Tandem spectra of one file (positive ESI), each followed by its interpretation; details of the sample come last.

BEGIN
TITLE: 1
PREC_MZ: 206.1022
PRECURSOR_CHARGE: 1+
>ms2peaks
125.060 ... 100 (C7H9O2+ (loss of CH7NO3))
171.065 ... 88 (C8H11O4+ (loss of H2O + NH3))
143.070 ... 76 (C7H11O3+ (loss of CH5NO2))
161.081 ... 70 (C7H13O4+ (loss of CH3NO))
189.075 ... 49 (C8H13O5+ (loss of NH3))
103.039 ... 47 (C4H7O3+)
111.044 ... 44 (C6H7O2+ (loss of C2H9NO3))
153.054 ... 26 (C8H9O3+ (loss of 2 H2O + NH3))
141.978 ... 21
101.060 ... 14 (C5H9O2+)
END
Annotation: C8H16NO5+; most likely C8H12O5 as [M+NH4]+. No structure assigned. Confidence 0.96. RT = 2.4 min

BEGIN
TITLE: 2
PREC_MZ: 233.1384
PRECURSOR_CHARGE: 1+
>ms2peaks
101.060 ... 100 (C5H9O2+)
179.107 ... 71 (C11H15O2+ (loss of 3 H2O))
97.065 ... 42 (C6H9O+)
137.096 ... 33 (C9H13O+ (loss of C2H8O4))
139.075 ... 33 (C8H11O2+ (loss of C3H10O3))
123.080 ... 5
215.128 ... 4
109.065 ... 4
115.075 ... 4
119.085 ... 3
END
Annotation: Ion formula C11H21O5+; adduct and structure open. Confidence 1.00. RT = 2.2 min

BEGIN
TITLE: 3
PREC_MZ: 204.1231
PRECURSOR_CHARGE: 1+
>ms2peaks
109.065 ... 100 (C7H9O+ (loss of C2H9NO3))
169.086 ... 82 (C9H13O3+ (loss of H2O + NH3))
139.982 ... 25
123.080 ... 21
81.070 ... 12 (C6H9+)
141.091 ... 10 (C8H13O2+ (loss of CH5NO2))
111.044 ... 10 (C6H7O2+ (loss of C3H11NO2))
127.075 ... 4 (C7H11O2+ (loss of C2H7NO2))
187.097 ... 4
162.999 ... 3
END
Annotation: Ion formula C9H18NO4+; adduct and structure open. Likely class: Lactones. Confidence 1.00. RT = 2.7 min

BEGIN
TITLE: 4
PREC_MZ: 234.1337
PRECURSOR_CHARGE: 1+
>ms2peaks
141.054 ... 100 (C7H9O3+ (loss of C3H11NO2))
199.096 ... 49 (C10H15O4+ (loss of H2O + NH3))
97.065 ... 22 (C6H9O+)
123.080 ... 8
159.065 ... 8 (C7H11O4+ (loss of C3H9NO))
139.075 ... 7 (C8H11O2+ (loss of C2H9NO3))
217.107 ... 7 (C10H17O5+ (loss of NH3))
93.070 ... 6 (C7H9+)
181.086 ... 6 (C10H13O3+ (loss of 2 H2O + NH3))
111.080 ... 5 (C7H11O+)
END
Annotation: C10H20NO5+; most likely C10H16O5 as [M+NH4]+. No structure assigned. Confidence 0.94. RT = 2.5 min

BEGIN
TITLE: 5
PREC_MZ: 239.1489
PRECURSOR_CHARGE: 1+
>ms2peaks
89.060 ... 100 (C4H9O2+)
133.086 ... 44 (C6H13O3+)
239.149 ... 14 (C10H23O6+ (precursor))
177.112 ... 6 (C8H17O4+ (loss of C2H6O2))
151.096 ... 4
107.070 ... 2
195.123 ... 2
105.034 ... 2
78.982 ... 1
134.897 ... 1
END
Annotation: Ion formula C10H23O6+; adduct and structure open. May be an in-source fragment. Confidence 1.00. RT = 2.5 min

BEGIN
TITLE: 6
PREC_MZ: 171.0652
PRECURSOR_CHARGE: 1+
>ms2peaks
111.044 ... 100 (C6H7O2+ (loss of C2H4O2))
171.065 ... 88 (C8H11O4+ (precursor))
85.028 ... 52 (C4H5O2+ (loss of C4H6O2))
125.060 ... 33 (C7H9O2+ (loss of CH2O2))
113.023 ... 22 (C5H5O3+ (loss of C3H6O))
148.018 ... 16
153.055 ... 14 (C8H9O3+ (loss of H2O))
130.008 ... 8
97.008 ... 8
143.070 ... 6 (C7H11O3+ (loss of CO))
END
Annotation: Ion formula C8H11O4+; adduct and structure open. Confidence 1.00. RT = 2.7 min

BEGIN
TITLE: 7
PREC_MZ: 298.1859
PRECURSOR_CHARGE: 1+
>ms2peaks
253.128 ... 100 (C10H21O7+ (loss of C2H7N))
103.039 ... 47 (C4H7O3+)
207.123 ... 37 (C9H19O5+ (loss of C3H9NO2))
133.086 ... 36 (C6H13O3+)
131.070 ... 21 (C6H11O3+)
235.117 ... 19 (C10H19O6+ (loss of C2H9NO))
89.060 ... 18 (C4H9O2+)
121.086 ... 17 (C5H13O3+)
298.186 ... 13 (C12H28NO7+ (precursor))
87.044 ... 11 (C4H7O2+)
END
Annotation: Ion formula C12H28NO7+; adduct and structure open. Confidence 1.00. RT = 2.5 min

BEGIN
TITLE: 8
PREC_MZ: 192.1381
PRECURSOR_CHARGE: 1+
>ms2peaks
192.138 ... 100 (C12H18NO+ (precursor))
133.065 ... 49 (C9H9O+ (loss of C3H9N))
128.019 ... 22
105.070 ... 12 (C8H9+ (loss of C4H9NO))
168.977 ... 11
97.065 ... 8 (C6H9O+ (loss of C6H9N))
119.049 ... 6 (C8H7O+ (loss of C4H11N))
146.030 ... 5
140.982 ... 5
123.964 ... 4
END
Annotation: Ion formula C12H18NO+; adduct and structure open. Confidence 0.96. RT = 1.7 min

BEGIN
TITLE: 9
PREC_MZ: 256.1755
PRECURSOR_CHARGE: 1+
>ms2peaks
89.060 ... 100 (C4H9O2+ (piece *CCOCCO))
239.149 ... 89 (C10H23O6+ (loss of NH3))
133.086 ... 72 (C6H13O3+ (piece *CCOCCOCCO))
177.112 ... 11 (C8H17O4+ (piece *CCOCCOCCOCCO))
151.097 ... 6 (C6H15O4+ (piece *OCCOCCOCCO))
195.123 ... 5 (C8H19O5+ (piece *OCCOCCOCCOCCO))
107.070 ... 2
87.044 ... 1
END
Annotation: C10H22O6, seen as [M+NH4]+; assigned to pentaethylene glycol, OCCOCCOCCOCCOCCO. Likely class: Organooxygen compounds. Confidence 0.91. RT = 2.4 min.
Structure candidates for C10H22O6 [M+NH4]+, most likely first: pentaethylene glycol, OCCOCCOCCOCCOCCO 91%; none of these 9%

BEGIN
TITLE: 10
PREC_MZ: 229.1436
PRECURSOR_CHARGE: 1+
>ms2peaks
133.101 ... 100 (C10H13+ (loss of C2H8O4))
107.085 ... 56 (C8H11+)
193.122 ... 54 (C12H17O2+ (loss of 2 H2O))
151.112 ... 53 (C10H15O+ (loss of C2H6O3))
175.112 ... 25 (C12H15O+ (loss of 3 H2O))
109.101 ... 21 (C8H13+)
153.091 ... 20 (C9H13O2+ (loss of C3H8O2))
211.133 ... 15 (C12H19O3+ (loss of H2O))
229.143 ... 11 (C12H21O4+ (precursor))
147.117 ... 10 (C11H15+ (loss of CH6O4))
END
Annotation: C12H21O4+; most likely C12H20O4 as [M+H]+. No structure assigned. Confidence 0.77. RT = 2.7 min

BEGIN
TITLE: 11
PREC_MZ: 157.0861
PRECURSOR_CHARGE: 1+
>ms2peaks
97.065 ... 100 (C6H9O+ (loss of C2H4O2))
139.075 ... 51 (C8H11O2+ (loss of H2O))
157.086 ... 49 (C8H13O3+ (precursor))
99.044 ... 39 (C5H7O2+ (loss of C3H6O))
85.028 ... 31 (C4H5O2+ (loss of C4H8O))
111.080 ... 19 (C7H11O+ (loss of CH2O2))
97.991 ... 17
93.070 ... 14 (C7H9+ (loss of CH2O2 + H2O))
116.002 ... 11
104.031 ... 8
END
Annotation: Ion formula C8H13O3+; adduct and structure open. Confidence 1.00. RT = 2.7 min

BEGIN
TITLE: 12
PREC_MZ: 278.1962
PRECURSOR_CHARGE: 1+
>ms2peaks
179.106 ... 100 (C11H15O2+ (loss of C2H13NO3))
101.060 ... 95 (C5H9O2+)
97.065 ... 68 (C6H9O+)
233.138 ... 44 (C11H21O5+ (loss of C2H7N))
137.096 ... 25 (C9H13O+)
139.075 ... 24 (C8H11O2+)
213.922 ... 19
215.128 ... 18 (C11H19O4+ (loss of C2H9NO))
123.080 ... 8
173.096 ... 6
END
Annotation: Tentative composition C13H28NO5+. Confidence 0.88. RT = 2.3 min

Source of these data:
Instrument: Q Exactive
Run details: run type: blank
Title: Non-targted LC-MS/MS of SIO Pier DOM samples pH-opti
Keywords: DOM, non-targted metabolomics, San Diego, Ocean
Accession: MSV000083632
